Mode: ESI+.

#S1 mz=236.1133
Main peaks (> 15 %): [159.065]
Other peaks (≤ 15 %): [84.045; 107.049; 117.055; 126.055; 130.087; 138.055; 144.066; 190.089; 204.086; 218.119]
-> The ion is C9H18NO6+. Estimated probability 0.99. Retention 62 s.
Assigned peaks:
  107.049 = C7H7O+
  159.065 = C7H11O4+ (C2H7NO2 lost)

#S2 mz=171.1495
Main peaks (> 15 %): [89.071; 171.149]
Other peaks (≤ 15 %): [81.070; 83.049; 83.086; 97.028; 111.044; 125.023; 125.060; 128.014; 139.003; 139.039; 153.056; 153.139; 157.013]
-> Ion C9H19N2O+, likely [M+H]+ of C9H18N2O; structure open. Estimated probability 0.92. Retention 57 s.
Assigned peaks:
  81.070 = C6H9+ (C3H10N2O lost)
  83.086 = C6H11+ (C3H8N2O lost)
  89.071 = C3H9N2O+ (C6H10 lost)
  153.139 = C9H17N2+ (H2O lost)
  171.149 = C9H19N2O+ precursor

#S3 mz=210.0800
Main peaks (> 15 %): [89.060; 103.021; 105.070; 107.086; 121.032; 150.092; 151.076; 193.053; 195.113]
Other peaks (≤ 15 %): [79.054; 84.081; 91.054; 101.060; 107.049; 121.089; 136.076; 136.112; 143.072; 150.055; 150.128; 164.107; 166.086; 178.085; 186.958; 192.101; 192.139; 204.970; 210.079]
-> The ion is C7H16NO4S+. Likely class: Carboxylic acids and derivatives. Estimated probability 0.93. Retention 39 s.
Assigned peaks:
  79.054 = C6H7+
  89.060 = C4H9O2+
  91.054 = C7H7+
  103.021 = C4H7OS+
  107.049 = C7H7O+
  121.032 = C4H9O2S+ (C3H7NO2 lost)
  193.053 = C7H13O4S+ (NH3 lost)
  210.079 = C7H16NO4S+ precursor

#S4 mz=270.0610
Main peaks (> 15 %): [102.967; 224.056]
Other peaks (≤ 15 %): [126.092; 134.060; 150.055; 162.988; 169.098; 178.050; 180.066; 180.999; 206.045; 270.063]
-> Ion C11H12NO7+, likely [M+H]+ of C11H11NO7; structure open. Estimated probability 0.95. Retention 68 s.
Assigned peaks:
  134.060 = C8H8NO+
  150.055 = C8H8NO2+
  162.988 = C4H3O7+
  178.050 = C9H8NO3+ (C2H4O4 lost)
  180.066 = C9H10NO3+ (C2H2O4 lost)
  224.056 = C10H10NO5+ (CH2O2 lost)
  270.063 = C11H12NO7+ precursor

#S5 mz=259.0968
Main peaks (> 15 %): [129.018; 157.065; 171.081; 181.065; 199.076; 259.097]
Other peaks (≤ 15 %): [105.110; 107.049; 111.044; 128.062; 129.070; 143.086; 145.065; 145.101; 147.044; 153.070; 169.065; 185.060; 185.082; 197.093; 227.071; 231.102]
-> The ion is C15H15O4+. Estimated probability 1.00. Retention 47 s.
Assigned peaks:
  107.049 = C7H7O+
  129.018 = C5H5O4+
  143.086 = C11H11+
  145.065 = C10H9O+
  147.044 = C9H7O2+
  153.070 = C12H9+
  157.065 = C11H9O+
  171.081 = C12H11O+ (C3H4O3 lost)
  181.065 = C13H9O+ (C2H6O3 lost)
  185.060 = C12H9O2+ (C3H6O2 lost)
  199.076 = C13H11O2+ (C2H4O2 lost)
  227.071 = C14H11O3+ (CH4O lost)
  259.097 = C15H15O4+ precursor

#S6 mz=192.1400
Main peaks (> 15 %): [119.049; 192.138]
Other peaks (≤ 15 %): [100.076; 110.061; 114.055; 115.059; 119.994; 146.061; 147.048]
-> The ion is C12H18NO+. Likely class: Benzene and substituted derivatives. Estimated probability 0.92. Retention 64 s.
Assigned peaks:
  100.076 = C5H10NO+ (C7H8 lost)
  119.049 = C8H7O+ (C4H11N lost)
  192.138 = C12H18NO+ precursor

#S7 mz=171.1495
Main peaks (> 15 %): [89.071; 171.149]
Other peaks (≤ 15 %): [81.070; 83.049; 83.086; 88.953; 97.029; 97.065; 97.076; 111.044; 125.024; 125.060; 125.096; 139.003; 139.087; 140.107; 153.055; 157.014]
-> Ion C9H19N2O+, likely [M+H]+ of C9H18N2O; structure open. Estimated probability 0.92. Retention 63 s.
Assigned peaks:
  83.049 = C5H7O+ (C4H12N2 lost)
  83.086 = C6H11+ (C3H8N2O lost)
  89.071 = C3H9N2O+ (C6H10 lost)
  140.107 = C8H14NO+ (CH5N lost)
  171.149 = C9H19N2O+ precursor

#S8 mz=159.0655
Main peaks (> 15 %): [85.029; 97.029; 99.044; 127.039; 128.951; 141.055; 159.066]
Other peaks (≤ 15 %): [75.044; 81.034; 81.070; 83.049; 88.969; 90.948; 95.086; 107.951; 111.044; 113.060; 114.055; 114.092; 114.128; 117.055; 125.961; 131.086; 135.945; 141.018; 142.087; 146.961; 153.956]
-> The ion is C7H11O4+. May be an in-source fragment. Estimated probability 1.00. Retention 66 s.
Assigned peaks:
  75.044 = C3H7O2+ (C4H4O2 lost)
  81.034 = C5H5O+ (C2H6O3 lost)
  81.070 = C6H9+ (CH2O4 lost)
  83.049 = C5H7O+ (C2H4O3 lost)
  85.029 = C4H5O2+ (C3H6O2 lost)
  97.029 = C5H5O2+ (C2H6O2 lost)
  99.044 = C5H7O2+ (C2H4O2 lost)
  111.044 = C6H7O2+ (CH4O2 lost)
  113.060 = C6H9O2+ (CH2O2 lost)
  117.055 = C5H9O3+ (C2H2O lost)
  127.039 = C6H7O3+ (CH4O lost)
  141.055 = C7H9O3+ (H2O lost)
  159.066 = C7H11O4+ precursor

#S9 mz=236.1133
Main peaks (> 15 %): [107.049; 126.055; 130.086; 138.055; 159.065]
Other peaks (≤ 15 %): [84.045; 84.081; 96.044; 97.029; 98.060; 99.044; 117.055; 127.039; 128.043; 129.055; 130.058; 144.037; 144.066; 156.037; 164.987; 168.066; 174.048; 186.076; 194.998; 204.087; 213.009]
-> The ion is C9H18NO6+. Estimated probability 0.99. Retention 44 s.
Assigned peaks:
  107.049 = C7H7O+
  127.039 = C6H7O3+
  129.055 = C6H9O3+
  159.065 = C7H11O4+ (C2H7NO2 lost)
  168.066 = C8H10NO3+ (CH8O3 lost)
  186.076 = C8H12NO4+ (CH6O2 lost)
  204.087 = C8H14NO5+ (CH4O lost)

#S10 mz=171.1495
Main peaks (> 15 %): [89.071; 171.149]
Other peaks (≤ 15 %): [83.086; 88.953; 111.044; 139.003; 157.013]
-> Ion C9H19N2O+, likely [M+H]+ of C9H18N2O; structure open. Estimated probability 0.95. Retention 45 s.
Assigned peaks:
  83.086 = C6H11+ (C3H8N2O lost)
  89.071 = C3H9N2O+ (C6H10 lost)
  171.149 = C9H19N2O+ precursor

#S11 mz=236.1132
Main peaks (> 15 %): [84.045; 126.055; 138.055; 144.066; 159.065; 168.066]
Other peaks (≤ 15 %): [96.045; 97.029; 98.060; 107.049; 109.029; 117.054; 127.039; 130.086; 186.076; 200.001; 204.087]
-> The ion is C9H18NO6+. Estimated probability 0.99. Retention 50 s.
Assigned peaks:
  97.029 = C5H5O2+
  109.029 = C6H5O2+
  159.065 = C7H11O4+ (C2H7NO2 lost)
  168.066 = C8H10NO3+ (CH8O3 lost)
  186.076 = C8H12NO4+ (CH6O2 lost)
  204.087 = C8H14NO5+ (CH4O lost)

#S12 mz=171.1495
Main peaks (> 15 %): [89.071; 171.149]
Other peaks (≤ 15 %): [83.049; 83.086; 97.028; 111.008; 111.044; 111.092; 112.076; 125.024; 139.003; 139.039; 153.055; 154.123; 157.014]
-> Ion C9H19N2O+, likely [M+H]+ of C9H18N2O; structure open. Estimated probability 0.92. Retention 69 s.
Assigned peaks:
  83.049 = C5H7O+ (C4H12N2 lost)
  83.086 = C6H11+ (C3H8N2O lost)
  89.071 = C3H9N2O+ (C6H10 lost)
  154.123 = C9H16NO+ (NH3 lost)
  171.149 = C9H19N2O+ precursor

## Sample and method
Source given for the study: environmental samples
Acquired on: Q Exactive
Preparation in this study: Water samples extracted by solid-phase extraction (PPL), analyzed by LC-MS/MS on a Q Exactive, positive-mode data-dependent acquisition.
Run details: material: reef seawater dissolved organic matter (PPL extract); extract: solid-phase extraction (PPL); setting: coral reef, Moorea
Dataset: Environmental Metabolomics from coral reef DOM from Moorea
